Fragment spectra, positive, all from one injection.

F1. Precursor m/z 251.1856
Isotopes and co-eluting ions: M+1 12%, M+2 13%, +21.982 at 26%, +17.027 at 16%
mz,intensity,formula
57.0343,7,C3H5O+
59.0500,100,C3H7O+
61.0656,5,C3H9O+
83.0862,7,C6H11+
89.0603,10,C4H9O2+
97.0065,11,
98.9848,43,
101.0966,35,C6H13O+
117.0914,23,C6H13O2+
153.0700,10,
159.0419,10,
177.1277,6,
233.0368,7,
ID: C12H27O5+; most likely C12H26O5 as [M+H]+. No structure assigned. Likely class: Organooxygen compounds. (p = 0.96). RT 25 s. CE 27.5.
Possible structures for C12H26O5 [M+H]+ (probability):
0.31 Tetrapropylene glycol, CC(O)COC(C)COC(C)COC(C)CO
0.06 1-[2-[2-(2-hydroxypropoxy)propoxy]propoxy]propan-2-ol, CC(O)COCC(C)OCC(C)OCC(C)O
0.05 3-[3-[3-(3-hydroxypropoxy)propoxy]propoxy]propan-1-ol, OCCCOCCCOCCCOCCCO
0.03 CC(O)COC(C)COCC(C)OCC(C)O
0.55 not listed

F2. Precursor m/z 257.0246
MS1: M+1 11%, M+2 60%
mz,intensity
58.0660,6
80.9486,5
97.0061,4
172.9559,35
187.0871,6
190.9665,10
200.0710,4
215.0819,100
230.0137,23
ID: Unknown. RT 59 s. CE 27.5.

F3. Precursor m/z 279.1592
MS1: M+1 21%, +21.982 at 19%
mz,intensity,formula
57.0708,21,C4H9+
149.0237,100,C8H5O3+
167.0341,5,C8H7O4+
191.0706,13,C11H11O3+ (C5H12O lost)
209.0812,20,C11H13O4+ (C5H10 lost)
ID: C16H23O4+; most likely C16H22O4 as [M+H]+. No structure assigned. Likely class: Benzene and substituted derivatives. (p = 0.96). RT 65 s. CE 27.5.
Possible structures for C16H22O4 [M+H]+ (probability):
0.06 2-O-pentan-2-yl 1-O-propyl benzene-1,2-dicarboxylate, CCCOC(=O)c1ccccc1C(=O)OC(C)CCC
0.04 Dibutyl phthalate, CCCCOC(=O)c1ccccc1C(=O)OCCCC
0.03 Diisobutyl phthalate, CC(C)COC(=O)c1ccccc1C(=O)OCC(C)C
0.87 not listed

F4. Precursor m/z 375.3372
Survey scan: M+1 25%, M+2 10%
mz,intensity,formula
97.0079,12,
140.1435,24,C9H18N+
157.1702,65,C9H21N2+
164.9209,11,
219.1747,100,C15H23O+
375.3377,71,precursor
ID: C24H43N2O+; most likely C24H42N2O as [M+H]+. No structure assigned. Likely class: Benzene and substituted derivatives. (p = 0.98). RT 71 s. CE 27.5.
Possible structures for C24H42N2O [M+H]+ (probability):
0.48 CC1(C)CC(NCc2cc(C(C)(C)C)c(O)c(C(C)(C)C)c2)CC(C)(C)N1
0.11 CC1(C)CC(NCc2cc(C(C)(C)C)cc(C(C)(C)C)c2O)CC(C)(C)N1
0.41 not listed

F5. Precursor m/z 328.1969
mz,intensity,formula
59.0500,11,C3H7O+
66.0615,38,
66.0634,8,
73.0292,14,C3H5O2+
87.0447,20,C4H7O2+
89.0240,36,C3H5O3+
89.0604,32,C4H9O2+
97.0067,12,
98.9847,25,
103.0760,11,C5H11O2+
117.0551,100,C5H9O3+
131.0707,15,C6H11O3+
133.0863,43,C6H13O3+
149.1174,7,C7H17O3+
154.0735,4,
159.0423,7,
161.0815,8,C7H13O4+
164.9210,7,
184.2064,14,
ID: C13H30NO8+; most likely C13H26O8 as [M+NH4]+. No structure assigned. Likely class: Carboxylic acids and derivatives. (p = 0.93). RT 57 s. CE 27.5.
Possible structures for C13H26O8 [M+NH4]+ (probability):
0.33 O=COCCOCCOCCOCCOCCOCCO
0.06 CCOC(=O)OCCOCCOCCOCCOCCO (in silico)
0.04 COC(=O)COCCOCCOCCOCCOCCO
0.57 not listed

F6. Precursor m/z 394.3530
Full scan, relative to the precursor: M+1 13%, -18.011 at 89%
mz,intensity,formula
57.0706,6,C4H9+
71.0863,8,C5H11+
80.9485,25,
82.9455,11,
89.0604,91,
97.0089,8,
107.0707,17,C4H11O3+
133.0862,56,
134.9485,7,
149.1174,11,C7H17O3+
151.0966,7,C6H15O4+
158.1180,6,C8H16NO2+
164.9209,10,
177.1124,14,
194.0265,6,
195.1230,100,C8H19O5+
227.2013,6,
251.0478,8,
388.4320,7,
394.3483,7,
ID: C21H48NO5+; most likely C21H44O5 as [M+NH4]+. No structure assigned. Likely class: Organooxygen compounds. (p = 0.91). RT 64 s. CE 27.5.
Possible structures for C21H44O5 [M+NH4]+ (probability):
0.30 2-[2-[2-(2-tridecoxyethoxy)ethoxy]ethoxy]ethanol, CCCCCCCCCCCCCOCCOCCOCCOCCO
0.05 2-[2-[2-[2-(11-methyldodecoxy)ethoxy]ethoxy]ethoxy]ethanol, CC(C)CCCCCCCCCCOCCOCCOCCOCCO
0.65 not listed

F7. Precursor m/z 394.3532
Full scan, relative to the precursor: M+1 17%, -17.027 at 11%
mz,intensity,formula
52.0474,10,
66.0245,10,
87.0586,10,
89.0603,83,
90.9774,13,
96.0806,10,
97.0060,22,
98.9626,11,
107.0709,14,C4H11O3+
121.9281,11,
125.9591,11,
133.0864,88,
142.8713,10,
151.0976,13,C6H15O4+
177.1126,15,
195.1234,100,C8H19O5+
258.9094,13,
348.9306,12,
357.7021,11,
ID: C21H48NO5+; most likely C21H44O5 as [M+NH4]+. No structure assigned. Likely class: Organooxygen compounds. (p = 0.93). RT 28 s. CE 27.5.
Possible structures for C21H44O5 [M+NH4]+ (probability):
0.13 2-[2-[2-(2-tridecoxyethoxy)ethoxy]ethoxy]ethanol, CCCCCCCCCCCCCOCCOCCOCCOCCO
0.06 2-[2-[2-(2-tridecan-7-yloxyethoxy)ethoxy]ethoxy]ethanol, CCCCCCC(CCCCCC)OCCOCCOCCOCCO
0.04 CCCCCCCCCCCC(C)OCCOCCOCCOCCO (in silico)
0.77 not listed

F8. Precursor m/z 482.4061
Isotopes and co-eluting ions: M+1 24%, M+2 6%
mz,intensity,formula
89.0604,90,
90.9774,22,
97.0074,34,
111.1023,10,
118.9071,10,
133.0862,100,
149.1179,14,C7H17O3+
164.9211,18,
177.1127,31,
220.9357,13,
278.8929,13,
283.1755,31,C12H27O7+
288.9227,30,
306.8528,15,
386.7345,13,
419.9416,13,
ID: C25H56NO7+; most likely C25H52O7 as [M+NH4]+. No structure assigned. Likely class: Organooxygen compounds. (p = 0.95). RT 18 s. CE 27.5.
Possible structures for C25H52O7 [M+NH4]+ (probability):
0.29 CCCCCCCCCCCCCOCCOCCOCCOCCOCCOCCO
0.04 CC(C)CCCCCCCCCCOCCOCCOCCOCCOCCOCCO
0.04 CCCCCCCCCCCC(C)OCCOCCOCCOCCOCCOCCO (in silico)
0.63 not listed

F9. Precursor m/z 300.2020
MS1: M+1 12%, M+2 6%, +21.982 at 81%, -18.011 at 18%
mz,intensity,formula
58.0660,17,
87.0447,5,C4H7O2+
89.0604,100,C4H9O2+ (piece *CCOCCO)
107.0708,8,C4H11O3+ (piece *OCCOCCO)
133.0863,93,C6H13O3+ (piece *CCOCCOCCO)
140.1435,10,
144.0657,6,
149.1176,18,C7H17O3+
159.0826,5,
164.9209,26,
177.1125,25,
195.1233,6,C8H19O5+ (piece *OCCOCCOCCOCCO)
218.1391,16,C10H20NO4+ (C2H10O3 lost)
239.1496,5,C10H23O6+ (piece *OCCOCCOCCOCCOCCO)
283.1757,32,C12H27O7+ (NH3 lost)
ID: [M+NH4]+ of C12H26O7: Hexaethylene glycol, OCCOCCOCCOCCOCCOCCO. Likely class: Organooxygen compounds. (p = 0.93). RT 54 s. CE 27.5.
Possible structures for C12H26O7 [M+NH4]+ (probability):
0.93 Hexaethylene glycol, OCCOCCOCCOCCOCCOCCO
0.07 not listed

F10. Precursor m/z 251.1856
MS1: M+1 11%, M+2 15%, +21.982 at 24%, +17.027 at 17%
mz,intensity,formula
57.0343,8,C3H5O+
59.0500,100,C3H7O+
83.0861,5,C6H11+
89.0604,9,C4H9O2+
95.0497,5,C6H7O+
97.0074,9,
98.9848,40,
101.0967,26,C6H13O+
117.0915,24,C6H13O2+
153.0702,11,
159.0421,11,
233.0367,7,
233.1536,5,
ID: C12H27O5+; most likely C12H26O5 as [M+H]+. No structure assigned. Likely class: Organooxygen compounds. (p = 0.97). RT 4 s. CE 27.5.
Possible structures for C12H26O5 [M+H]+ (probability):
0.31 Tetrapropylene glycol, CC(O)COC(C)COC(C)COC(C)CO
0.06 1-[2-[2-(2-hydroxypropoxy)propoxy]propoxy]propan-2-ol, CC(O)COCC(C)OCC(C)OCC(C)O
0.05 3-[3-[3-(3-hydroxypropoxy)propoxy]propoxy]propan-1-ol, OCCCOCCCOCCCOCCCO
0.03 CC(O)COC(C)COCC(C)OCC(C)O
0.55 not listed

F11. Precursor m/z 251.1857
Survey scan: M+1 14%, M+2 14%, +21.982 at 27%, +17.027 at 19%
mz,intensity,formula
57.0343,8,C3H5O+
59.0500,100,C3H7O+
75.0448,5,C3H7O2+
83.0862,6,C6H11+
89.0603,12,C4H9O2+
95.0497,8,C6H7O+
97.0079,10,
98.9848,29,
101.0967,34,C6H13O+
117.0914,23,C6H13O2+
119.1069,5,C6H15O2+
153.0702,10,
159.0420,8,
233.0368,5,
ID: C12H27O5+; most likely C12H26O5 as [M+H]+. No structure assigned. Likely class: Organooxygen compounds. (p = 0.98). RT 36 s. CE 27.5.
Possible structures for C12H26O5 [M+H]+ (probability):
0.31 Tetrapropylene glycol, CC(O)COC(C)COC(C)COC(C)CO
0.06 1-[2-[2-(2-hydroxypropoxy)propoxy]propoxy]propan-2-ol, CC(O)COCC(C)OCC(C)OCC(C)O
0.05 3-[3-[3-(3-hydroxypropoxy)propoxy]propoxy]propan-1-ol, OCCCOCCCOCCCOCCCO
0.03 CC(O)COC(C)COCC(C)OCC(C)O
0.55 not listed

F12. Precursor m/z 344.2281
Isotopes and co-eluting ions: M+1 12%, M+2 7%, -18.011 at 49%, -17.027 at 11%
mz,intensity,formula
87.0447,11,C4H7O2+
89.0604,93,C4H9O2+ (piece *CCOCCO)
131.0707,6,C6H11O3+
133.0862,100,C6H13O3+ (piece *CCOCCOCCO)
149.1175,16,C7H17O3+
159.0828,4,
177.1125,20,C8H17O4+ (piece *CCOCCOCCOCCO)
203.1088,4,
283.1762,5,C12H27O7+ (piece *OCCOCCOCCOCCOCCOCCO)
327.0778,11,
327.2013,14,C14H31O8+ (NH3 lost)
ID: [M+NH4]+ of C14H30O8: heptaethylene glycol, OCCOCCOCCOCCOCCOCCOCCO. Likely class: Organooxygen compounds. (p = 0.92). RT 55 s. CE 27.5.
Possible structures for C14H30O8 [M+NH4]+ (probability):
0.92 heptaethylene glycol, OCCOCCOCCOCCOCCOCCOCCO
0.08 not listed

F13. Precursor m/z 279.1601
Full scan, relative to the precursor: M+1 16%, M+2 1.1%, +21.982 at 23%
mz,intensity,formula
57.0708,19,C4H9+
80.9486,18,
149.0237,100,C8H5O3+
167.0342,6,C8H7O4+
191.0708,14,C11H11O3+ (C5H12O lost)
209.0812,24,C11H13O4+ (C5H10 lost)
ID: C16H23O4+; most likely C16H22O4 as [M+H]+. No structure assigned. Likely class: Benzene and substituted derivatives. (p = 0.95). RT 1 s. CE 27.5.
Possible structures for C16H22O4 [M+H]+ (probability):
0.06 2-O-pentan-2-yl 1-O-propyl benzene-1,2-dicarboxylate, CCCOC(=O)c1ccccc1C(=O)OC(C)CCC
0.04 Dibutyl phthalate, CCCCOC(=O)c1ccccc1C(=O)OCCCC
0.03 Diisobutyl phthalate, CC(C)COC(=O)c1ccccc1C(=O)OCC(C)C
0.87 not listed

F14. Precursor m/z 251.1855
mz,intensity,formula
57.0343,6,C3H5O+
57.0708,6,C4H9+
59.0500,100,C3H7O+
75.0448,4,C3H7O2+
80.9487,24,
81.0706,8,C6H9+
82.9456,9,
83.0863,4,C6H11+
87.0447,4,C4H7O2+
89.0603,18,C4H9O2+
95.0498,12,C6H7O+
97.0083,8,
98.9848,48,
99.0809,4,C6H11O+
101.0967,33,C6H13O+
117.0915,25,C6H13O2+
133.0861,8,C6H13O3+
153.0701,16,
159.0421,17,
177.1278,7,
233.0365,10,
233.1533,4,
ID: C12H27O5+; most likely C12H26O5 as [M+H]+. No structure assigned. Likely class: Organooxygen compounds. (p = 0.96). RT 73 s. CE 27.5.
Possible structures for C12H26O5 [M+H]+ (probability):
0.31 Tetrapropylene glycol, CC(O)COC(C)COC(C)COC(C)CO
0.06 1-[2-[2-(2-hydroxypropoxy)propoxy]propoxy]propan-2-ol, CC(O)COCC(C)OCC(C)OCC(C)O
0.05 3-[3-[3-(3-hydroxypropoxy)propoxy]propoxy]propan-1-ol, OCCCOCCCOCCCOCCCO
0.03 CC(O)COC(C)COCC(C)OCC(C)O
0.55 not listed

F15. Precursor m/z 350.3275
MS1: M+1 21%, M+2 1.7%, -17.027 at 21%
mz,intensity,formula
57.0708,30,C4H9+
63.8921,13,
71.0863,26,C5H11+
85.1018,25,C6H13+
89.0604,85,
90.9774,59,
97.0076,47,
151.0969,100,C6H15O4+
164.9211,55,
191.0902,14,
222.8794,17,
ID: C19H44NO4+; most likely C19H40O4 as [M+NH4]+. No structure assigned. Likely class: Organooxygen compounds. (p = 0.91). RT 7 s. CE 27.5.
Possible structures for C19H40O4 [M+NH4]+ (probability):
0.49 2-[2-(2-tridecoxyethoxy)ethoxy]ethanol, CCCCCCCCCCCCCOCCOCCOCCO
0.05 2-[2-(2-tridecan-2-yloxyethoxy)ethoxy]ethanol, CCCCCCCCCCCC(C)OCCOCCOCCO
0.46 not listed

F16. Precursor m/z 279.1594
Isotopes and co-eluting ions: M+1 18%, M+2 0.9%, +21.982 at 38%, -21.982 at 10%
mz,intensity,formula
57.0708,21,C4H9+
80.9486,12,
149.0236,100,C8H5O3+
167.0341,5,C8H7O4+
191.0706,15,C11H11O3+ (C5H12O lost)
209.0811,21,C11H13O4+ (C5H10 lost)
ID: C16H23O4+; most likely C16H22O4 as [M+H]+. No structure assigned. Likely class: Benzene and substituted derivatives. (p = 0.95). RT 44 s. CE 27.5.
Possible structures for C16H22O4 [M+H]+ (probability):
0.06 2-O-pentan-2-yl 1-O-propyl benzene-1,2-dicarboxylate, CCCOC(=O)c1ccccc1C(=O)OC(C)CCC
0.04 Dibutyl phthalate, CCCCOC(=O)c1ccccc1C(=O)OCCCC
0.03 Diisobutyl phthalate, CC(C)COC(=O)c1ccccc1C(=O)OCC(C)C
0.87 not listed

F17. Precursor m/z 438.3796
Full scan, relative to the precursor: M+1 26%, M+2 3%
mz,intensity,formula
89.0604,78,
90.9772,23,
96.0855,7,
97.0062,18,
97.0089,13,
133.0863,100,
158.9645,13,
164.9208,63,
166.9171,11,
177.1124,10,
196.8726,9,
232.9079,11,
239.1490,51,C10H23O6+
250.0114,8,
320.0923,9,
ID: C23H52NO6+; most likely C23H48O6 as [M+NH4]+. No structure assigned. Likely class: Organooxygen compounds. (p = 0.94). RT 38 s. CE 27.5.
Possible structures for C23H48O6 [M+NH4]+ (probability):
0.31 2-[2-[2-[2-(2-tridecoxyethoxy)ethoxy]ethoxy]ethoxy]ethanol, CCCCCCCCCCCCCOCCOCCOCCOCCOCCO
0.05 CCCCCCCCCCCC(C)OCCOCCOCCOCCOCCO (in silico)
0.64 not listed

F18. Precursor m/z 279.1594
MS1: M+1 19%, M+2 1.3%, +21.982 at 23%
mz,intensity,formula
57.0708,23,C4H9+
80.9486,17,
149.0237,100,C8H5O3+
164.9207,4,
167.0346,5,C8H7O4+
191.0707,13,C11H11O3+ (C5H12O lost)
209.0812,19,C11H13O4+ (C5H10 lost)
ID: C16H23O4+; most likely C16H22O4 as [M+H]+. No structure assigned. Likely class: Benzene and substituted derivatives. (p = 0.95). RT 22 s. CE 27.5.
Possible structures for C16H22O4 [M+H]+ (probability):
0.06 2-O-pentan-2-yl 1-O-propyl benzene-1,2-dicarboxylate, CCCOC(=O)c1ccccc1C(=O)OC(C)CCC
0.04 Dibutyl phthalate, CCCCOC(=O)c1ccccc1C(=O)OCCCC
0.03 Diisobutyl phthalate, CC(C)COC(=O)c1ccccc1C(=O)OCC(C)C
0.87 not listed

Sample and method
Sample origin: Homo sapiens
Instrument: Thermo Q Exactive Orbitrap
Time: day 0
Material: Adipocyte spheroids
Method: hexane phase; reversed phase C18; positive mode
Strain: TERT-hWA
Extract: hexane phase
Treatment: adipogenic differentiation cocktail
Title: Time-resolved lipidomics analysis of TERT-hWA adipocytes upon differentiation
